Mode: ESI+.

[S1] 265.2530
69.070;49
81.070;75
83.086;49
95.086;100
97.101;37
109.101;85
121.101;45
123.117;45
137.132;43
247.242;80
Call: Lipid FA 18:1 (C18H34O2, [M+H-H2O]+), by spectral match. tR 6.7 min.
Fragment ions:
  247.242 C18H31+ loss of H2O
  137.132 C10H17+
  123.117 C9H15+
  121.101 C9H13+
  109.101 C8H13+
  97.101 C7H13+
  95.086 C7H11+
  83.086 C6H11+
  81.070 C6H9+
  69.070 C5H9+

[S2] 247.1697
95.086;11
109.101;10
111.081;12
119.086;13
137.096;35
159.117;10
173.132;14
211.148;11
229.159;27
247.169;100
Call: Ion formula C16H23O2+; adduct and structure open. tR 6.2 min.
Fragment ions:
  247.169 C16H23O2+ (precursor)
  229.159 C16H21O+ loss of H2O
  211.148 C16H19+ loss of 2 H2O
  173.132 C13H17+ loss of C3H6O2
  159.117 C12H15+ loss of C4H8O2
  137.096 C9H13O+
  119.086 C9H11+
  111.081 C7H11O+
  109.101 C8H13+
  95.086 C7H11+

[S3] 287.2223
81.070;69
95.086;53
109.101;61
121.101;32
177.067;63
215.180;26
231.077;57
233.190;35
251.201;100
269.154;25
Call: Likely formula C16H30O4 ([M+H]+, ion C16H31O4+). tR 5.7 min.
Fragment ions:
  251.201 C16H27O2+ loss of 2 H2O
  233.190 C16H25O+ loss of 3 H2O
  215.180 C16H23+ loss of H8O4
  121.101 C9H13+
  109.101 C8H13+
  95.086 C7H11+
  81.070 C6H9+

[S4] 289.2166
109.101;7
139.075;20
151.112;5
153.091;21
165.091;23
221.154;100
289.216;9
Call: Ion formula C19H29O2+; adduct and structure open. tR 7.3 min.
Fragment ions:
  289.216 C19H29O2+ (precursor)
  221.154 C14H21O2+ loss of C5H8
  165.091 C10H13O2+
  153.091 C9H13O2+
  151.112 C10H15O+
  139.075 C8H11O2+
  109.101 C8H13+

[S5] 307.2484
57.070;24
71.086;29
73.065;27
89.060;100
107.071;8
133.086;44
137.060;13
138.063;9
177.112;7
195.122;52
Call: Likely formula C16H34O5 ([M+H]+, ion C16H35O5+). tR 6.9 min.
Possible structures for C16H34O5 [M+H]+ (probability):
  CCCCCCCCOCCOCCOCCOCCO: 0.42
  something else: 0.58
Fragment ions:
  195.122 C8H19O5+
  177.112 C8H17O4+
  133.086 C6H13O3+
  107.071 C4H11O3+
  89.060 C4H9O2+
  73.065 C4H9O+
  71.086 C5H11+
  57.070 C4H9+

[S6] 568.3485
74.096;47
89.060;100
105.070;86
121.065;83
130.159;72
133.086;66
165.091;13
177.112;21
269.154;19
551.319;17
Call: Tentative composition C30H50NO9+. tR 7.0 min.
Fragment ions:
  551.319 C30H47O9+ loss of NH3
  269.154 C18H21O2+
  177.112 C8H17O4+
  165.091 C10H13O2+
  133.086 C6H13O3+
  121.065 C8H9O+
  105.070 C8H9+
  89.060 C4H9O2+

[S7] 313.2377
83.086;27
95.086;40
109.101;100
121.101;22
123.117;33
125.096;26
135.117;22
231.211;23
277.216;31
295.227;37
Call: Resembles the [M+H-H2O]+ spectrum of FA 18:2;O3 (m/z 311.2217); the precursor differs by +H2. That gives C18H33O4+. The link is tentative. tR 7.0 min.
Fragment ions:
  295.227 C18H31O3+ loss of H2O
  277.216 C18H29O2+ loss of 2 H2O
  231.211 C17H27+ loss of CH6O4
  135.117 C10H15+
  125.096 C8H13O+
  123.117 C9H15+
  121.101 C9H13+
  109.101 C8H13+
  95.086 C7H11+
  83.086 C6H11+

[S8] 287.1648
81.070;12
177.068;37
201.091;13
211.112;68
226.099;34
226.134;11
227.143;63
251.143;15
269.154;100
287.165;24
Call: Ion formula C18H23O3+; adduct and structure open. tR 6.2 min.
Fragment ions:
  287.165 C18H23O3+ (precursor)
  269.154 C18H21O2+ loss of H2O
  251.143 C18H19O+ loss of 2 H2O
  227.143 C16H19O+ loss of C2H4O2
  226.134 C16H18O+•
  226.099 C15H14O2+•
  211.112 C15H15O+ loss of C3H8O2
  201.091 C13H13O2+ loss of C5H10O
  81.070 C6H9+

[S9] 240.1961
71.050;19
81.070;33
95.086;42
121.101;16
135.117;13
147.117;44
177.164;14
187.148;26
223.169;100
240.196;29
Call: Ion formula C14H26NO2+; adduct and structure open. tR 5.6 min.
Fragment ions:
  240.196 C14H26NO2+ (precursor)
  223.169 C14H23O2+ loss of NH3
  187.148 C14H19+ loss of 2 H2O + NH3
  177.164 C13H21+ loss of CH5NO2
  147.117 C11H15+ loss of C3H11NO2
  135.117 C10H15+
  121.101 C9H13+
  95.086 C7H11+
  81.070 C6H9+
  71.050 C4H7O+

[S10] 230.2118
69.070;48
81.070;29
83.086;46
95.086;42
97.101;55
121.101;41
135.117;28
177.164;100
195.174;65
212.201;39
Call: Ion formula C13H28NO2+; adduct and structure open. Likely class: Fatty Acyls. tR 5.3 min.
Fragment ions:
  212.201 C13H26NO+ loss of H2O
  195.174 C13H23O+ loss of H2O + NH3
  177.164 C13H21+ loss of 2 H2O + NH3
  135.117 C10H15+ loss of C3H13NO2
  121.101 C9H13+
  97.101 C7H13+
  95.086 C7H11+
  83.086 C6H11+
  81.070 C6H9+
  69.070 C5H9+

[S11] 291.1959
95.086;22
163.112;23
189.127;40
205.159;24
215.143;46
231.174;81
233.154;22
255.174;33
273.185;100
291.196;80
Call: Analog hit: Medrysone | CC(=O)C1CCC2C3CC(C)C4=CC(=O)CCC4(C)C3C(O)CC12C | [M+H]+ | delta -54.0470 | -C4H6. Likely C18H26O3, observed as [M+H]+. The scaffold is a hypothesis. tR 5.5 min.
Fragment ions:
  291.196 C18H27O3+ (precursor)
  273.185 C18H25O2+ loss of H2O
  255.174 C18H23O+ loss of 2 H2O
  231.174 C16H23O+ loss of C2H4O2
  215.143 C15H19O+ loss of C3H8O2
  189.127 C13H17O+
  163.112 C11H15O+
  95.086 C7H11+

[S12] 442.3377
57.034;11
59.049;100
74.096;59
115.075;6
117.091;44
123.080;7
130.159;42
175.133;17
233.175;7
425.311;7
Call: Ion formula C21H48NO8+; adduct and structure open. tR 5.3 min.
Fragment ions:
  425.311 C21H45O8+ loss of NH3
  233.175 C12H25O4+
  175.133 C9H19O3+
  123.080 C8H11O+
  117.091 C6H13O2+
  115.075 C6H11O2+
  59.049 C3H7O+
  57.034 C3H5O+

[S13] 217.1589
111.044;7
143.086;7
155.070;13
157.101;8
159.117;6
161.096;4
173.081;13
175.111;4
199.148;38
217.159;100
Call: Ion formula C15H21O+; adduct and structure open. tR 5.9 min.
Fragment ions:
  217.159 C15H21O+ (precursor)
  199.148 C15H19+ loss of H2O
  175.111 C12H15O+ loss of C3H6
  161.096 C11H13O+ loss of C4H8
  159.117 C12H15+ loss of C3H6O
  157.101 C12H13+ loss of C3H8O
  143.086 C11H11+ loss of C4H10O

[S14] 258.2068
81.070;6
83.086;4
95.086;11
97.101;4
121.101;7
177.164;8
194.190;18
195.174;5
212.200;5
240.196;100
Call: Likely formula C14H27NO3 ([M+H]+, ion C14H28NO3+). tR 5.6 min.
Possible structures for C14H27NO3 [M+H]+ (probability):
  14-amino-14-oxotetradecanoic acid, NC(=O)CCCCCCCCCCCCC(=O)O (in silico): 0.12
  14-amino-7-oxotetradecanoic acid, NCCCCCCCC(=O)CCCCCC(=O)O: 0.06
  something else: 0.82
Fragment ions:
  240.196 C14H26NO2+ loss of H2O
  212.200 C13H26NO+ loss of CH2O2
  195.174 C13H23O+ loss of CH5NO2
  194.190 C13H24N+ loss of CH2O2 + H2O
  177.164 C13H21+ loss of CH7NO3
  121.101 C9H13+
  97.101 C7H13+
  95.086 C7H11+
  83.086 C6H11+
  81.070 C6H9+

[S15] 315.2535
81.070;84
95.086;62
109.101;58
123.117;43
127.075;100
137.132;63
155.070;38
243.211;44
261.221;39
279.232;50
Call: Likely formula C18H34O4 ([M+H]+, ion C18H35O4+). tR 5.7 min.
Fragment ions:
  279.232 C18H31O2+ loss of 2 H2O
  261.221 C18H29O+ loss of 3 H2O
  243.211 C18H27+ loss of H8O4
  155.070 C8H11O3+
  137.132 C10H17+
  127.075 C7H11O2+
  123.117 C9H15+
  109.101 C8H13+
  95.086 C7H11+
  81.070 C6H9+

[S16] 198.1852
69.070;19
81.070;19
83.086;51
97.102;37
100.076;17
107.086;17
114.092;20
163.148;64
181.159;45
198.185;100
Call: Ion formula C12H24NO+; adduct and structure open. tR 5.2 min.
Fragment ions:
  198.185 C12H24NO+ (precursor)
  181.159 C12H21O+ loss of NH3
  163.148 C12H19+ loss of H2O + NH3
  114.092 C6H12NO+ loss of C6H12
  107.086 C8H11+ loss of C4H13NO
  100.076 C5H10NO+ loss of C7H14
  97.102 C7H13+
  83.086 C6H11+
  81.070 C6H9+
  69.070 C5H9+

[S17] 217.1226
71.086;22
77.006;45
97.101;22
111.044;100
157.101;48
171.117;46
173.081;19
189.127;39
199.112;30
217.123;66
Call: Ion formula C14H17O2+; adduct and structure open. tR 6.4 min.
Fragment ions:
  217.123 C14H17O2+ (precursor)
  199.112 C14H15O+ loss of H2O
  189.127 C13H17O+ loss of CO
  171.117 C13H15+ loss of CH2O2
  157.101 C12H13+ loss of C2H4O2
  111.044 C6H7O2+
  97.101 C7H13+
  71.086 C5H11+

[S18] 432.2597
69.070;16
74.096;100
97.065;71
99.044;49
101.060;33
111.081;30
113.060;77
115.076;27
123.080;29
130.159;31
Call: Tentative composition C21H38NO8+. tR 6.0 min.
Fragment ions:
  123.080 C8H11O+
  115.076 C6H11O2+
  113.060 C6H9O2+
  111.081 C7H11O+
  101.060 C5H9O2+
  99.044 C5H7O2+
  97.065 C6H9O+
  69.070 C5H9+

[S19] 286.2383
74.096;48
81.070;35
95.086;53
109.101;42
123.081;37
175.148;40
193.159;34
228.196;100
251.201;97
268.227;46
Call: Ion formula C16H32NO3+; adduct and structure open. tR 5.4 min.
Fragment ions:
  268.227 C16H30NO2+ loss of H2O
  251.201 C16H27O2+ loss of H2O + NH3
  228.196 C13H26NO2+ loss of C3H6O
  193.159 C13H21O+ loss of C3H11NO2
  175.148 C13H19+
  123.081 C8H11O+
  109.101 C8H13+
  95.086 C7H11+
  81.070 C6H9+
  74.096 C4H12N+

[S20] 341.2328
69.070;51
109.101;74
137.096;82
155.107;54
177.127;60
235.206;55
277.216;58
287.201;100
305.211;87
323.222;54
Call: Ion formula C19H33O5+; adduct and structure open. tR 6.5 min.
Fragment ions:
  323.222 C19H31O4+ loss of H2O
  305.211 C19H29O3+ loss of 2 H2O
  287.201 C19H27O2+ loss of 3 H2O
  277.216 C18H29O2+ loss of CH2O2 + H2O
  235.206 C16H27O+
  177.127 C12H17O+
  155.107 C9H15O2+
  137.096 C9H13O+
  109.101 C8H13+
  69.070 C5H9+

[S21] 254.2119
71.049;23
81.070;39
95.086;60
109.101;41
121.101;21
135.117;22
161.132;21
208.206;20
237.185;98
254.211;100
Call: Ion formula C15H28NO2+; adduct and structure open. tR 6.1 min.
Fragment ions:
  254.211 C15H28NO2+ (precursor)
  237.185 C15H25O2+ loss of NH3
  208.206 C14H26N+ loss of CH2O2
  161.132 C12H17+ loss of C3H11NO2
  135.117 C10H15+
  121.101 C9H13+
  109.101 C8H13+
  95.086 C7H11+
  81.070 C6H9+
  71.049 C4H7O+

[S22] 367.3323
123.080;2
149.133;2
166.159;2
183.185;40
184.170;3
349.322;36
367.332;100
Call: Ion formula C22H43N2O2+; adduct and structure open. tR 6.6 min.
Fragment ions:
  367.332 C22H43N2O2+ (precursor)
  349.322 C22H41N2O+ loss of H2O
  184.170 C11H22NO+
  183.185 C11H23N2+
  166.159 C11H20N+
  149.133 C11H17+
  123.080 C8H11O+

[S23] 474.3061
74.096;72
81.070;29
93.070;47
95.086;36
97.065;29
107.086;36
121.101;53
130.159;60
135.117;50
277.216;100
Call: Ion formula C24H44NO8+; adduct and structure open. tR 5.9 min.
Fragment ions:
  277.216 C18H29O2+
  135.117 C10H15+
  121.101 C9H13+
  107.086 C8H11+
  97.065 C6H9O+
  95.086 C7H11+
  93.070 C7H9+
  81.070 C6H9+

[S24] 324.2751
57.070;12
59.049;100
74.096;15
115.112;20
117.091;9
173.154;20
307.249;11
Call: Likely formula C16H34O5 ([M+NH4]+, ion C16H38NO5+). tR 6.7 min.
Possible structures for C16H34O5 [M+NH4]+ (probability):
  3-[3-[3-(3-butoxypropoxy)propoxy]propoxy]propan-1-ol, CCCCOCCCOCCCOCCCOCCCO: 0.34
  CCCCOCC(C)OCC(C)OCC(C)OCC(C)O: 0.20
  something else: 0.46
Fragment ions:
  307.249 C16H35O5+ loss of NH3
  173.154 C10H21O2+
  117.091 C6H13O2+
  115.112 C7H15O+
  59.049 C3H7O+
  57.070 C4H9+

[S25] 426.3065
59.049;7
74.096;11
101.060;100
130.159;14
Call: Tentative composition C20H44NO8+. tR 5.9 min.
Fragment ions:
  101.060 C5H9O2+
  59.049 C3H7O+

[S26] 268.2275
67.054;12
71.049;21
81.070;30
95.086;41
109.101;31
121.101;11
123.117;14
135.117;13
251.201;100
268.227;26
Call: Ion formula C16H30NO2+; adduct and structure open. tR 6.5 min.
Fragment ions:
  268.227 C16H30NO2+ (precursor)
  251.201 C16H27O2+ loss of NH3
  135.117 C10H15+
  123.117 C9H15+
  121.101 C9H13+
  109.101 C8H13+
  95.086 C7H11+
  81.070 C6H9+
  71.049 C4H7O+
  67.054 C5H7+

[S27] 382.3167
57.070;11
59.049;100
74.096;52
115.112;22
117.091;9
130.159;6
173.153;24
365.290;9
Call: Ion formula C19H44NO6+; adduct and structure open. tR 7.2 min.
Fragment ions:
  365.290 C19H41O6+ loss of NH3
  173.153 C10H21O2+
  117.091 C6H13O2+
  115.112 C7H15O+
  59.049 C3H7O+
  57.070 C4H9+

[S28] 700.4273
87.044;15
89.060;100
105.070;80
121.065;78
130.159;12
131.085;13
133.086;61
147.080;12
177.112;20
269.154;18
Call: Likely formula C36H58O12 ([M+NH4]+, ion C36H62NO12+). tR 6.9 min.
Fragment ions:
  269.154 C18H21O2+
  177.112 C8H17O4+
  147.080 C10H11O+
  133.086 C6H13O3+
  131.085 C10H11+
  121.065 C8H9O+
  105.070 C8H9+
  89.060 C4H9O2+
  87.044 C4H7O2+

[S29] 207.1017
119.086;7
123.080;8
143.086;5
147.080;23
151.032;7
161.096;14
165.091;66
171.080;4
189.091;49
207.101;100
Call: Ion formula C12H15O3+; adduct and structure open. tR 5.4 min.
Fragment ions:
  207.101 C12H15O3+ (precursor)
  189.091 C12H13O2+ loss of H2O
  171.080 C12H11O+ loss of 2 H2O
  165.091 C10H13O2+ loss of C2H2O
  161.096 C11H13O+ loss of CH2O2
  147.080 C10H11O+ loss of C2H4O2
  143.086 C11H11+ loss of CH2O2 + H2O
  123.080 C8H11O+ loss of C4H4O2
  119.086 C9H11+ loss of C3H4O3

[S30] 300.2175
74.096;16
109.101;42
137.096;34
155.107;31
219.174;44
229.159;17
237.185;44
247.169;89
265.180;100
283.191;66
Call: Ion formula C16H30NO4+; adduct and structure open. tR 6.2 min.
Fragment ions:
  283.191 C16H27O4+ loss of NH3
  265.180 C16H25O3+ loss of H2O + NH3
  247.169 C16H23O2+ loss of 2 H2O + NH3
  237.185 C15H25O2+ loss of CH5NO2
  229.159 C16H21O+ loss of H9NO3
  219.174 C15H23O+ loss of CH7NO3
  155.107 C9H15O2+
  137.096 C9H13O+
  109.101 C8H13+

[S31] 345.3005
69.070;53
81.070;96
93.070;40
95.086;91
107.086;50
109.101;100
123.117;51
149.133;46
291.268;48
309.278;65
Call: Likely formula C20H40O4 ([M+H]+, ion C20H41O4+). tR 6.0 min.
Fragment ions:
  309.278 C20H37O2+ loss of 2 H2O
  291.268 C20H35O+ loss of 3 H2O
  149.133 C11H17+
  123.117 C9H15+
  109.101 C8H13+
  107.086 C8H11+
  95.086 C7H11+
  93.070 C7H9+
  81.070 C6H9+
  69.070 C5H9+

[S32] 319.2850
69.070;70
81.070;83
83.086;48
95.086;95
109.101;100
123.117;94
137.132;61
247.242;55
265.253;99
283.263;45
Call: Likely formula C18H38O4 ([M+H]+, ion C18H39O4+). tR 5.1 min.
Fragment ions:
  283.263 C18H35O2+ loss of 2 H2O
  265.253 C18H33O+ loss of 3 H2O
  247.242 C18H31+ loss of H8O4
  137.132 C10H17+
  123.117 C9H15+
  109.101 C8H13+
  95.086 C7H11+
  83.086 C6H11+
  81.070 C6H9+
  69.070 C5H9+

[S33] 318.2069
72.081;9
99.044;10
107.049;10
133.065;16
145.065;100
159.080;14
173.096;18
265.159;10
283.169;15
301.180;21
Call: Ion formula C19H28NO3+; adduct and structure open. tR 5.9 min.
Fragment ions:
  301.180 C19H25O3+ loss of NH3
  283.169 C19H23O2+ loss of H2O + NH3
  265.159 C19H21O+ loss of 2 H2O + NH3
  173.096 C12H13O+
  159.080 C11H11O+
  145.065 C10H9O+
  133.065 C9H9O+
  107.049 C7H7O+
  99.044 C5H7O2+

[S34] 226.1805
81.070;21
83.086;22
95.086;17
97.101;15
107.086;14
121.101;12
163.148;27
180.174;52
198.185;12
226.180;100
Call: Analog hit: FA 13:1;O2 | [M+H-H2O]+ | delta -0.9840 | +HN -O. That gives C13H24NO2+. Reads as O replaced by NH (such as acid to amide). The link is tentative. tR 5.2 min.
Fragment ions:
  226.180 C13H24NO2+ (precursor)
  180.174 C12H22N+ loss of CH2O2
  163.148 C12H19+ loss of CH5NO2
  121.101 C9H13+
  107.086 C8H11+
  97.101 C7H13+
  95.086 C7H11+
  83.086 C6H11+
  81.070 C6H9+

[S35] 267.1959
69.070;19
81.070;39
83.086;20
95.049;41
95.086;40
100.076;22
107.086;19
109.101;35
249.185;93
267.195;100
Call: Ion formula C16H27O3+; adduct and structure open. tR 6.3 min.
Fragment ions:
  267.195 C16H27O3+ (precursor)
  249.185 C16H25O2+ loss of H2O
  109.101 C8H13+
  107.086 C8H11+
  95.086 C7H11+
  95.049 C6H7O+
  83.086 C6H11+
  81.070 C6H9+
  69.070 C5H9+

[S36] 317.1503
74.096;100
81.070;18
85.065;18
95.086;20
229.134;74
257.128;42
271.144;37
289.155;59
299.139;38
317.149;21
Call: Tentative composition C17H21N2O4+. tR 5.2 min.
Fragment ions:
  317.149 C17H21N2O4+ (precursor)
  299.139 C17H19N2O3+ loss of H2O
  289.155 C16H21N2O3+ loss of CO
  271.144 C16H19N2O2+ loss of CH2O2
  257.128 C15H17N2O2+ loss of C2H4O2
  229.134 C14H17N2O+ loss of C3H4O3
  95.086 C7H11+
  85.065 C5H9O+
  81.070 C6H9+
  74.096 C4H12N+

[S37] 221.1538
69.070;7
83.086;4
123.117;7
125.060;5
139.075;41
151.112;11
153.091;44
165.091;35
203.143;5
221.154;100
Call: Ion formula C14H21O2+; adduct and structure open. tR 7.3 min.
Fragment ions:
  221.154 C14H21O2+ (precursor)
  203.143 C14H19O+ loss of H2O
  165.091 C10H13O2+ loss of C4H8
  153.091 C9H13O2+ loss of C5H8
  151.112 C10H15O+ loss of C4H6O
  139.075 C8H11O2+ loss of C6H10
  125.060 C7H9O2+ loss of C7H12
  123.117 C9H15+ loss of C5H6O2
  83.086 C6H11+
  69.070 C5H9+

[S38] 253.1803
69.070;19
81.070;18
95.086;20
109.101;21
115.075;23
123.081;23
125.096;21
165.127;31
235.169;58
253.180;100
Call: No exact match. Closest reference: b-Caryophyllene oxide, C=C1CCC2OC2(C)CCC2C1CC2(C)C ([M+H]+ 221.1900), shifted by +31.9898 (+O2). Formula C15H24O3, [M+H]+. The formula is firmer than the structure. tR 5.8 min.
Fragment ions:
  253.180 C15H25O3+ (precursor)
  235.169 C15H23O2+ loss of H2O
  165.127 C11H17O+ loss of C4H8O2
  125.096 C8H13O+
  123.081 C8H11O+
  115.075 C6H11O2+
  109.101 C8H13+
  95.086 C7H11+
  81.070 C6H9+
  69.070 C5H9+

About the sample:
Organism listed for the study: Cyanobacteria
Mass spectrometer: Q Exactive
Preparation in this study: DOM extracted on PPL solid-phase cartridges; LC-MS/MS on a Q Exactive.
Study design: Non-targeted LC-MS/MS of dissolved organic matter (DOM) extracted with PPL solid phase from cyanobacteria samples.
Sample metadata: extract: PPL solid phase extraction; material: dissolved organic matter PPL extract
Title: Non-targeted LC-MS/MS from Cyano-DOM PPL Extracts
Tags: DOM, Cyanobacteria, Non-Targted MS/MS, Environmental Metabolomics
